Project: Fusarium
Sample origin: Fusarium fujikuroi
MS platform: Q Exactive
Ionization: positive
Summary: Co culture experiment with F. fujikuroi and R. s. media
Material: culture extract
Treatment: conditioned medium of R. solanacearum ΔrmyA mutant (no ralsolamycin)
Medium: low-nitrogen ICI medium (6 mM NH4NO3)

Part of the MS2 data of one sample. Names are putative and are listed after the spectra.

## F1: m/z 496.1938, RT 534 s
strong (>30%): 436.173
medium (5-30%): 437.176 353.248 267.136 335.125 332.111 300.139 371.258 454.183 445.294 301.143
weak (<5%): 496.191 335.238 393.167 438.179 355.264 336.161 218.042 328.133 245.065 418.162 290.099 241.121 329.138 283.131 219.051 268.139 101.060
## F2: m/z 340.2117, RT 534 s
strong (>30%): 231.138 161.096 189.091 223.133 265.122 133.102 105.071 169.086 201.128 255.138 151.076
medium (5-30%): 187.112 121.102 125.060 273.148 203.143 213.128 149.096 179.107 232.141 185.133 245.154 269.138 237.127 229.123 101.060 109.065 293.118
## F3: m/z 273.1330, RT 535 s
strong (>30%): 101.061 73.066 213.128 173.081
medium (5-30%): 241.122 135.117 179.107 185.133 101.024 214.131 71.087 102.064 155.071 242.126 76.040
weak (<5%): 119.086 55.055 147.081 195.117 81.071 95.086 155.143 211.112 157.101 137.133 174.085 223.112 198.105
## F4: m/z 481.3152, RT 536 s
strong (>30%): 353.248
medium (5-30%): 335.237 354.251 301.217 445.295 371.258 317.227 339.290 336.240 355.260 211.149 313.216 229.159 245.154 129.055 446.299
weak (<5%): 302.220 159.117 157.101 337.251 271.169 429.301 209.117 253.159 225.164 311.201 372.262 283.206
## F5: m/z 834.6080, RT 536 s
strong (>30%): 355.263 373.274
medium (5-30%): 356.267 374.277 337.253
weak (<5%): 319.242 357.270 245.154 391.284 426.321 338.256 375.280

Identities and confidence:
F1 (496.1938): C25H31NNaO8+; most likely C25H31NO8 as [M+Na]+. No structure assigned. Estimated probability 0.93.
Annotated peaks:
267.136: C16H20NaO2+
301.143: C16H22NaO4+
332.111: C15H19NNaO6+
335.125: C19H20NaO4+
436.173: C23H27NNaO6+ loss of C2H4O2
496.191: precursor
F2 (340.2117): C18H30NO5+; most likely C18H26O5 as [M+NH4]+. No structure assigned. Estimated probability 0.91.
Annotated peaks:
101.060: C5H9O2+
105.071: C8H9+
109.065: C7H9O+
121.102: C9H13+
125.060: C7H9O2+
133.102: C10H13+
149.096: C10H13O+
151.076: C9H11O2+
161.096: C11H13O+
169.086: C9H13O3+
179.107: C11H15O2+
185.133: C14H17+
187.112: C13H15O+
203.143: C14H19O+
213.128: C15H17O+
223.133: C13H19O3+
229.123: C15H17O2+
231.138: C15H19O2+
237.127: C17H17O+
245.154: C16H21O2+ loss of C2H9NO3
255.138: C17H19O2+ loss of CH11NO3
269.138: C14H21O5+ loss of C4H9N
273.148: C17H21O3+ loss of CH9NO2
F3 (273.1330): Ion formula C13H21O6+; adduct and structure open. This ion alone may not settle the call.
Annotated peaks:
55.055: C4H7+
71.087: C5H11+
73.066: C4H9O+
81.071: C6H9+
95.086: C7H11+
101.024: C4H5O3+
101.061: C5H9O2+
119.086: C9H11+
135.117: C10H15+
147.081: C10H11O+
155.071: C8H11O3+
155.143: C10H19O+
157.101: C12H13+
173.081: C8H13O4+
179.107: C11H15O2+ loss of C2H6O4
F4 (481.3152): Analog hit: 2b-Hydroxycholate | CC(CCC(=O)O)C1CCC2C3C(O)CC4CC(O)C(O)CC4(C)C3CC(O)C12C | [M+H]+ | delta +56.0262 | +C3H4O. That gives C27H44O7 ([M+H]+). Treat the relationship as a lead only.
Annotated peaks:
157.101: C12H13+
159.117: C12H15+
211.149: C16H19+
225.164: C17H21+
229.159: C16H21O+
245.154: C16H21O2+
253.159: C18H21O+
301.217: C20H29O2+
317.227: C24H29+
335.237: C24H31O+
353.248: C24H33O2+
371.258: C24H35O3+
445.295: C27H41O5+ loss of 2 H2O
F5 (834.6080): Ion formula C48H84NO10+; adduct and structure open. Likely class: Steroids and steroid derivatives.
Annotated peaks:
337.253: C24H33O+
355.263: C24H35O2+
373.274: C24H37O3+
